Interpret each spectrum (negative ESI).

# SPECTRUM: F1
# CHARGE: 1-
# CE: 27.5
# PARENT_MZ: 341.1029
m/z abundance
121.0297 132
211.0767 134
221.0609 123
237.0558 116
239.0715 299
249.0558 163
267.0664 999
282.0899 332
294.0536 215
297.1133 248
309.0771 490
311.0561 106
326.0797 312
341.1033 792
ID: The ion is C19H17O6-. Estimated probability 1.00.
Annotated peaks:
341.1033 = C19H17O6- (precursor)
326.0797 = C18H14O6-•
311.0561 = C17H11O6- (C2H6 lost)
309.0771 = C18H13O5- (CH4O lost)
297.1133 = C18H17O4- (CO2 lost)
294.0536 = C17H10O5-•
282.0899 = C17H14O4-•
267.0664 = C16H11O4- (C3H6O2 lost)
249.0558 = C16H9O3- (C3H8O3 lost)
239.0715 = C15H11O3-
237.0558 = C15H9O3-
221.0609 = C15H9O2-
211.0767 = C14H11O2-
121.0297 = C7H5O2-

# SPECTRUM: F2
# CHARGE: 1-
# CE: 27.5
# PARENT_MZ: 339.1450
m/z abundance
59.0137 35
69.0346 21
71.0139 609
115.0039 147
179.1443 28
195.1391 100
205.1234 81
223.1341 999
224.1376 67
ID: Likely formula C17H24O7 ([M-H]-, ion C17H23O7-). Estimated probability 0.86.
Annotated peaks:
223.1341 = C13H19O3-
205.1234 = C13H17O2-
195.1391 = C12H19O2-
115.0039 = C4H3O4-
71.0139 = C3H3O2-

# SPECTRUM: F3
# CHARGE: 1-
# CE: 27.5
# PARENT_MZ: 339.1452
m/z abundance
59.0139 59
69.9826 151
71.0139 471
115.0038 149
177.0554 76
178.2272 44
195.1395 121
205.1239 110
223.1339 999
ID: Likely formula C17H24O7 ([M-H]-, ion C17H23O7-). Estimated probability 0.85.
Annotated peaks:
223.1339 = C13H19O3-
205.1239 = C13H17O2-
195.1395 = C12H19O2-
177.0554 = C10H9O3-
115.0038 = C4H3O4-
71.0139 = C3H3O2-
59.0139 = C2H3O2-

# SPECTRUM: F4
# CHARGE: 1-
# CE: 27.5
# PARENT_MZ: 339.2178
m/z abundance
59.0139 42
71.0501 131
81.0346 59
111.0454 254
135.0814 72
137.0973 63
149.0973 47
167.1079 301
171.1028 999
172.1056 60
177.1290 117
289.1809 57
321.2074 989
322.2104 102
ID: The ion is C19H31O5-. Estimated probability 1.00.
Annotated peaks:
321.2074 = C19H29O4- (H2O lost)
289.1809 = C18H25O3- (CH6O2 lost)
177.1290 = C12H17O-
171.1028 = C9H15O3-
167.1079 = C10H15O2-
149.0973 = C10H13O-
137.0973 = C9H13O-
135.0814 = C9H11O-
111.0454 = C6H7O2-
81.0346 = C5H5O-
71.0501 = C4H7O-
59.0139 = C2H3O2-

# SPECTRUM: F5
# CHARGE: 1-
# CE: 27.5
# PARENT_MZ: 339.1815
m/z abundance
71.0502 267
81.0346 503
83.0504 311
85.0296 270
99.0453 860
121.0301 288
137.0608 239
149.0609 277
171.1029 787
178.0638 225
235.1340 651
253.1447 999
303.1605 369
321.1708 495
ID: The ion is C18H27O6-. Estimated probability 1.00.
Annotated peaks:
321.1708 = C18H25O5- (H2O lost)
303.1605 = C18H23O4- (2 H2O lost)
253.1447 = C14H21O4- (C4H6O2 lost)
235.1340 = C14H19O3-
178.0638 = C10H10O3-•
171.1029 = C9H15O3-
149.0609 = C9H9O2-
137.0608 = C8H9O2-
121.0301 = C7H5O2-
99.0453 = C5H7O2-
85.0296 = C4H5O2-
83.0504 = C5H7O-
81.0346 = C5H5O-
71.0502 = C4H7O-

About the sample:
Source given for the study: Leonurus japonicus
MS platform: Q Exactive
Study: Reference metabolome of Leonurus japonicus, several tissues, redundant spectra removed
